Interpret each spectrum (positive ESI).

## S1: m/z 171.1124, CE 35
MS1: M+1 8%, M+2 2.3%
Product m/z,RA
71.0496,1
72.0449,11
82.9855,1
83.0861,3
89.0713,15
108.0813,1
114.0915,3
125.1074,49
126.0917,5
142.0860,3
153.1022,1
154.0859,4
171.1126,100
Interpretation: The ion is C8H15N2O2+. Observed at 1.3 min.
Assigned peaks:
- 171.1126 C8H15N2O2+ (precursor)
- 154.0859 C8H12NO2+ loss of NH3
- 142.0860 C7H12NO2+ loss of CH3N
- 126.0917 C7H12NO+ loss of CH3NO
- 125.1074 C7H13N2+ loss of CH2O2
- 114.0915 C6H12NO+ loss of C2H3NO
- 89.0713 C3H9N2O+ loss of C5H6O
- 83.0861 C6H11+ loss of C2H4N2O2
- 72.0449 C3H6NO+ loss of C5H9NO

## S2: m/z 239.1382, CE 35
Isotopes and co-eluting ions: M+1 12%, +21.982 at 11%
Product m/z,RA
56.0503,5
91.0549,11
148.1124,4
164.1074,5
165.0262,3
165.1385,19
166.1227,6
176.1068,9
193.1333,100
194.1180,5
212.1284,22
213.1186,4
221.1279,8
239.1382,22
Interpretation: The ion is C12H19N2O3+. Class: Carboxylic acids and derivatives. Observed at 1.4 min.
Ranked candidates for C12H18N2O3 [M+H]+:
- 4% O=C(O)C1C2CNCC(C2)C2CCCC(=O)N21
- 4% 2-amino-6-(2-formyl-5-methylpyrrol-1-yl)hexanoic acid, Cc1ccc(C=O)n1CCCCC(N)C(=O)O (in silico)
- 3% O=C(O)C1CC2(CN1)CC1(CCCC1)NC2=O
- 89% other
Assigned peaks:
- 239.1382 C12H19N2O3+ (precursor)
- 221.1279 C12H17N2O2+ loss of H2O
- 212.1284 C11H18NO3+ loss of HCN
- 194.1180 C11H16NO2+ loss of CH3NO
- 193.1333 C11H17N2O+ loss of CH2O2
- 176.1068 C11H14NO+ loss of CH5NO2
- 166.1227 C10H16NO+ loss of C2H3NO2
- 165.1385 C10H17N2+ loss of C2H2O3
- 164.1074 C10H14NO+ loss of C2H5NO2
- 91.0549 C7H7+
- 56.0503 C3H6N+

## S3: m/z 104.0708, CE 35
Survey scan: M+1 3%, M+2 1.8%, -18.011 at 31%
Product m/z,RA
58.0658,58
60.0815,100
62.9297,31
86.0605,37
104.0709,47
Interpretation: The ion is C4H10NO2+. Observed at 2.9 min.
Ranked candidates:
- 22% 4-(aminomethyl)oxetan-2-ol, NCC1CC(O)O1 as [M+H]+
- 7% gamma-Butyrolactone, O=C1CCCO1 as [M+NH4]+
- 71% other
Assigned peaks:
- 104.0709 C4H10NO2+ (precursor)
- 86.0605 C4H8NO+ loss of H2O
- 60.0815 C3H10N+ loss of CO2
- 58.0658 C3H8N+ loss of CH2O2

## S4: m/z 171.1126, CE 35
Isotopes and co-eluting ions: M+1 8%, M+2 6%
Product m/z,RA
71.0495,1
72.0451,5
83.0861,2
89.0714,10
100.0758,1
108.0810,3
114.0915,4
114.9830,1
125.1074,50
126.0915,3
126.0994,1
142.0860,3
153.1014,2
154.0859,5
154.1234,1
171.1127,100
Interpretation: The ion is C8H15N2O2+. Observed at 2.2 min.
Assigned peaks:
- 171.1127 C8H15N2O2+ (precursor)
- 154.0859 C8H12NO2+ loss of NH3
- 142.0860 C7H12NO2+ loss of CH3N
- 126.0915 C7H12NO+ loss of CH3NO
- 125.1074 C7H13N2+ loss of CH2O2
- 114.0915 C6H12NO+ loss of C2H3NO
- 108.0810 C7H10N+ loss of CH5NO2
- 89.0714 C3H9N2O+ loss of C5H6O
- 83.0861 C6H11+ loss of C2H4N2O2
- 72.0451 C3H6NO+ loss of C5H9NO

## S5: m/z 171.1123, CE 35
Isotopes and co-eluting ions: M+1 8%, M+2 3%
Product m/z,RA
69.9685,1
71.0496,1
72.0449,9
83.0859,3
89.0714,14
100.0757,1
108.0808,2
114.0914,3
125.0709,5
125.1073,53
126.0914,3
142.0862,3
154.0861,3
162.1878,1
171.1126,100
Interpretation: The ion is C8H15N2O2+. Observed at 2.6 min.
Assigned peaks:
- 171.1126 C8H15N2O2+ (precursor)
- 154.0861 C8H12NO2+ loss of NH3
- 142.0862 C7H12NO2+ loss of CH3N
- 126.0914 C7H12NO+ loss of CH3NO
- 125.1073 C7H13N2+ loss of CH2O2
- 125.0709 C6H9N2O+ loss of C2H6O
- 114.0914 C6H12NO+ loss of C2H3NO
- 89.0714 C3H9N2O+ loss of C5H6O
- 83.0859 C6H11+ loss of C2H4N2O2
- 72.0449 C3H6NO+ loss of C5H9NO

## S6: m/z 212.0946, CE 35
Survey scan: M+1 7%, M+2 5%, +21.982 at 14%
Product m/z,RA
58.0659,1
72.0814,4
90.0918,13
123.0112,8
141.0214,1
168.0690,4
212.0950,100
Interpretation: The ion is C7H18NO4S+. Class: Organic sulfonic acids and derivatives. Observed at 2.2 min.
Assigned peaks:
- 212.0950 C7H18NO4S+ (precursor)
- 168.0690 C5H14NO3S+ loss of C2H4O
- 141.0214 C3H9O4S+ loss of C4H9N
- 123.0112 C3H7O3S+ loss of C4H11NO
- 90.0918 C4H12NO+
- 72.0814 C4H10N+
- 58.0659 C3H8N+

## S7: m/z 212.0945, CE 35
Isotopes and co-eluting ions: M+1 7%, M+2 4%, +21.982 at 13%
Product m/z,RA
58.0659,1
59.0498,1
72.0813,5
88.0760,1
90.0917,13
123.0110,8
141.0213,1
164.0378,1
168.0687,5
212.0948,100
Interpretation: The ion is C7H18NO4S+. Class: Organic sulfonic acids and derivatives. Observed at 2.5 min.
Assigned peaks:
- 212.0948 C7H18NO4S+ (precursor)
- 168.0687 C5H14NO3S+ loss of C2H4O
- 164.0378 C5H10NO3S+ loss of C2H8O
- 141.0213 C3H9O4S+ loss of C4H9N
- 123.0110 C3H7O3S+ loss of C4H11NO
- 90.0917 C4H12NO+
- 88.0760 C4H10NO+
- 72.0813 C4H10N+
- 59.0498 C3H7O+
- 58.0659 C3H8N+

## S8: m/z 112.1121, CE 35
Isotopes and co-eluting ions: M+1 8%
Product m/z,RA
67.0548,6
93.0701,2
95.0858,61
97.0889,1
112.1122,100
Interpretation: The ion is C7H14N+. Observed at 1.3 min.
Assigned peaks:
- 112.1122 C7H14N+ (precursor)
- 95.0858 C7H11+ loss of NH3
- 67.0548 C5H7+ loss of C2H7N

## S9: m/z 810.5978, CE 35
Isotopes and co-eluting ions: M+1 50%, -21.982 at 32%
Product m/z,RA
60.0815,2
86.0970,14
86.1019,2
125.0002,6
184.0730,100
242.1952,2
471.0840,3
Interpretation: PC 38:4, C46H84NO8P, [M+H]+; phosphatidylcholine by its class-specific fragments. Only the total of carbons and double bonds is known. Observed at 2.8 min.
Assigned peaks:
- 184.0730 C5H15NO4P+
- 125.0002 C2H6O4P+
- 86.0970 C5H12N+

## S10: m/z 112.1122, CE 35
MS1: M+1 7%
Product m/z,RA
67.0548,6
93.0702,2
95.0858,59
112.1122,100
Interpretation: The ion is C7H14N+. Observed at 1.7 min.
Assigned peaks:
- 112.1122 C7H14N+ (precursor)
- 95.0858 C7H11+ loss of NH3
- 67.0548 C5H7+ loss of C2H7N

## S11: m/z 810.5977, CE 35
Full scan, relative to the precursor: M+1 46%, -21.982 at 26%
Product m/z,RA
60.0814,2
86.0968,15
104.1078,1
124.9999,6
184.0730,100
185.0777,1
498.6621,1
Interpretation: PC 38:4, C46H84NO8P, [M+H]+; phosphatidylcholine by its class-specific fragments. Observed at 2.4 min.
Assigned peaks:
- 184.0730 C5H15NO4P+
- 124.9999 C2H6O4P+
- 86.0968 C5H12N+

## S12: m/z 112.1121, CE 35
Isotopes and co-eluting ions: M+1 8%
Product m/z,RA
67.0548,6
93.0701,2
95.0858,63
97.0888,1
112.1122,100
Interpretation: The ion is C7H14N+. Observed at 3.0 min.
Assigned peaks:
- 112.1122 C7H14N+ (precursor)
- 95.0858 C7H11+ loss of NH3
- 67.0548 C5H7+ loss of C2H7N

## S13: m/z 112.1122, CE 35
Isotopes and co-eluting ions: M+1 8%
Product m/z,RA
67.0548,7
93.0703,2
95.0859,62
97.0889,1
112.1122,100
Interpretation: The ion is C7H14N+. Observed at 2.2 min.
Assigned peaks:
- 112.1122 C7H14N+ (precursor)
- 95.0859 C7H11+ loss of NH3
- 67.0548 C5H7+ loss of C2H7N

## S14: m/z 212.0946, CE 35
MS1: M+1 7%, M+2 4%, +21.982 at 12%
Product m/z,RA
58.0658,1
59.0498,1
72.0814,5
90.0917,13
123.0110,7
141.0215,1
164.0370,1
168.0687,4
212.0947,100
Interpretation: The ion is C7H18NO4S+. Class: Organic sulfonic acids and derivatives. Observed at 3.0 min.
Assigned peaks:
- 212.0947 C7H18NO4S+ (precursor)
- 168.0687 C5H14NO3S+ loss of C2H4O
- 164.0370 C5H10NO3S+ loss of C2H8O
- 141.0215 C3H9O4S+ loss of C4H9N
- 123.0110 C3H7O3S+ loss of C4H11NO
- 90.0917 C4H12NO+
- 72.0814 C4H10N+
- 58.0658 C3H8N+

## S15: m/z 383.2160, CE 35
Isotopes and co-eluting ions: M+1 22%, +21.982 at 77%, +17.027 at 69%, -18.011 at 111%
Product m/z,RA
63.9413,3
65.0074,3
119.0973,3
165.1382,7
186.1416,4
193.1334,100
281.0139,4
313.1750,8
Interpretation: Not annotated. Observed at 1.5 min.

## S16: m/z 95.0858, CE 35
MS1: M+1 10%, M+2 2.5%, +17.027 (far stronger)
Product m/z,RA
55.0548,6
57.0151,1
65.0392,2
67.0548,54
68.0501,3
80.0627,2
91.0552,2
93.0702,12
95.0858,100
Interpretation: The ion is C7H11+. Observed at 1.0 min.
Assigned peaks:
- 95.0858 C7H11+ (precursor)
- 67.0548 C5H7+ loss of C2H4
- 55.0548 C4H7+ loss of C3H4

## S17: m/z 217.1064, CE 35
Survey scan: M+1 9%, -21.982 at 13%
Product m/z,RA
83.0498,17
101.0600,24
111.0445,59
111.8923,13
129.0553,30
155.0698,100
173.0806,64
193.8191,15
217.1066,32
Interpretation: Ion C10H17O5+, likely [M+H]+ of C10H16O5; structure open. Observed at 1.5 min.
Ranked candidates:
- 30% Lactone G (AA-DEG), O=C1CCCCC(=O)OCCOCCO1 as [M+H]+
- 17% bis(2-hydroxyethyl) hexanedioate, O=C(CCCCC(=O)OCCO)OCCO as [M+H-H2O]+
- 53% other
Assigned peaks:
- 217.1066 C10H17O5+ (precursor)
- 173.0806 C8H13O4+ loss of C2H4O
- 155.0698 C8H11O3+ loss of C2H6O2
- 129.0553 C6H9O3+ loss of C4H8O2
- 111.0445 C6H7O2+
- 101.0600 C5H9O2+
- 83.0498 C5H7O+

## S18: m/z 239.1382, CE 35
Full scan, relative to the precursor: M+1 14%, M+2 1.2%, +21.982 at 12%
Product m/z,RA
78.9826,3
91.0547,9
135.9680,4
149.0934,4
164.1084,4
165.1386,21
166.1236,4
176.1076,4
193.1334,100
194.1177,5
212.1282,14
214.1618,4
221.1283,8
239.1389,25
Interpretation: The ion is C12H19N2O3+. Class: Carboxylic acids and derivatives. Observed at 1.0 min.
Ranked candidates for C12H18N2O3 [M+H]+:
- 4% O=C(O)C1C2CNCC(C2)C2CCCC(=O)N21
- 4% 2-amino-6-(2-formyl-5-methylpyrrol-1-yl)hexanoic acid, Cc1ccc(C=O)n1CCCCC(N)C(=O)O (in silico)
- 3% O=C(O)C1CC2(CN1)CC1(CCCC1)NC2=O
- 89% other
Assigned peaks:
- 239.1389 C12H19N2O3+ (precursor)
- 221.1283 C12H17N2O2+ loss of H2O
- 212.1282 C11H18NO3+ loss of HCN
- 194.1177 C11H16NO2+ loss of CH3NO
- 193.1334 C11H17N2O+ loss of CH2O2
- 165.1386 C10H17N2+ loss of C2H2O3
- 91.0547 C7H7+

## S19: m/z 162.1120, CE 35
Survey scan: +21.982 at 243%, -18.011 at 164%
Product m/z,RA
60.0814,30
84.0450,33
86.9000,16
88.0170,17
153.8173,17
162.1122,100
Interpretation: The ion is C7H16NO3+. Observed at 2.4 min.
Assigned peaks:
- 162.1122 C7H16NO3+ (precursor)
- 84.0450 C4H6NO+ loss of C3H10O2
- 60.0814 C3H10N+

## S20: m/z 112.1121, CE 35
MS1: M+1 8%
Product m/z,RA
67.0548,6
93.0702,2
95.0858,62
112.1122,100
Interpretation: The ion is C7H14N+. Observed at 2.6 min.
Assigned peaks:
- 112.1122 C7H14N+ (precursor)
- 95.0858 C7H11+ loss of NH3
- 67.0548 C5H7+ loss of C2H7N

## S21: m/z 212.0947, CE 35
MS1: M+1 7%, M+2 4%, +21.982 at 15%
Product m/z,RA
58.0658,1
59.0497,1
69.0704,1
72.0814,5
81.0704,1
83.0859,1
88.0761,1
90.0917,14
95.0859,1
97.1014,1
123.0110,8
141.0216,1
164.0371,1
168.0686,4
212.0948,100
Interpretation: The ion is C7H18NO4S+. Class: Organic sulfonic acids and derivatives. Observed at 1.7 min.
Assigned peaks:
- 212.0948 C7H18NO4S+ (precursor)
- 168.0686 C5H14NO3S+ loss of C2H4O
- 164.0371 C5H10NO3S+ loss of C2H8O
- 141.0216 C3H9O4S+ loss of C4H9N
- 123.0110 C3H7O3S+ loss of C4H11NO
- 97.1014 C7H13+
- 95.0859 C7H11+
- 90.0917 C4H12NO+
- 83.0859 C6H11+
- 72.0814 C4H10N+
- 69.0704 C5H9+
- 58.0658 C3H8N+

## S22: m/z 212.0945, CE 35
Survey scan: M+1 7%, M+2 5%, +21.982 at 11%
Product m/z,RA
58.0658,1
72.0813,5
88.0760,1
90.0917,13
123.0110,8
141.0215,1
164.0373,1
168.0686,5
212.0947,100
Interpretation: The ion is C7H18NO4S+. Class: Organic sulfonic acids and derivatives. Observed at 1.3 min.
Assigned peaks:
- 212.0947 C7H18NO4S+ (precursor)
- 168.0686 C5H14NO3S+ loss of C2H4O
- 164.0373 C5H10NO3S+ loss of C2H8O
- 141.0215 C3H9O4S+ loss of C4H9N
- 123.0110 C3H7O3S+ loss of C4H11NO
- 90.0917 C4H12NO+
- 88.0760 C4H10NO+
- 72.0813 C4H10N+
- 58.0658 C3H8N+

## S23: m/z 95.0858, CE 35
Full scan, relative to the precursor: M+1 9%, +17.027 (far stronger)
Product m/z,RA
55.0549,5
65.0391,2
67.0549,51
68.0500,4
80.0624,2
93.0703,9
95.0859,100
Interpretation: The ion is C7H11+. Possibly formed in the source. Observed at 2.7 min.
Assigned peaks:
- 95.0859 C7H11+ (precursor)
- 67.0549 C5H7+ loss of C2H4
- 55.0549 C4H7+ loss of C3H4

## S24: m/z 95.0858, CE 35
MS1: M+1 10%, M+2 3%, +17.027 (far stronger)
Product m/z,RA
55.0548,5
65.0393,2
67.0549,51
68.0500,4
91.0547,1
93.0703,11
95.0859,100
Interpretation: The ion is C7H11+. Observed at 1.4 min.
Assigned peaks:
- 95.0859 C7H11+ (precursor)
- 67.0549 C5H7+ loss of C2H4
- 55.0548 C4H7+ loss of C3H4

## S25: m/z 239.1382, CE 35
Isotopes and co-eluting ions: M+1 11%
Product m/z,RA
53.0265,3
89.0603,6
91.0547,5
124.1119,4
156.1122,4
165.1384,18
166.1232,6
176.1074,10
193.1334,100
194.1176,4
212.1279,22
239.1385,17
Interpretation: The ion is C12H19N2O3+. Class: Carboxylic acids and derivatives. Observed at 2.9 min.
Ranked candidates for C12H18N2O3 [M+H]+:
- 4% O=C(O)C1C2CNCC(C2)C2CCCC(=O)N21
- 4% 2-amino-6-(2-formyl-5-methylpyrrol-1-yl)hexanoic acid, Cc1ccc(C=O)n1CCCCC(N)C(=O)O (in silico)
- 3% O=C(O)C1CC2(CN1)CC1(CCCC1)NC2=O
- 89% other
Assigned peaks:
- 239.1385 C12H19N2O3+ (precursor)
- 212.1279 C11H18NO3+ loss of HCN
- 193.1334 C11H17N2O+ loss of CH2O2
- 176.1074 C11H14NO+ loss of CH5NO2
- 166.1232 C10H16NO+ loss of C2H3NO2
- 165.1384 C10H17N2+ loss of C2H2O3
- 91.0547 C7H7+

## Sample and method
Organism: Mus musculus
Mass spectrometer: Thermo Q Exactive Orbitrap
Preparation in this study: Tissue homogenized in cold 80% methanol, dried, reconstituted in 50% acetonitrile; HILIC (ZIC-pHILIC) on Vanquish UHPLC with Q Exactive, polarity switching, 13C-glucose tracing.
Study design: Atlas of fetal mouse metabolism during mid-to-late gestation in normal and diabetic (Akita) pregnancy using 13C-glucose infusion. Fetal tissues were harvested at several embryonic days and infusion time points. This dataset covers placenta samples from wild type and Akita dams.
This injection: method: HILIC, polarity switching, 13C-glucose tracing; genotype: Akita (diabetic dam); material: placenta; chromatography: HILIC; SeQuant ZIC-HILIC (150 x 2.1mm,5um)
Title: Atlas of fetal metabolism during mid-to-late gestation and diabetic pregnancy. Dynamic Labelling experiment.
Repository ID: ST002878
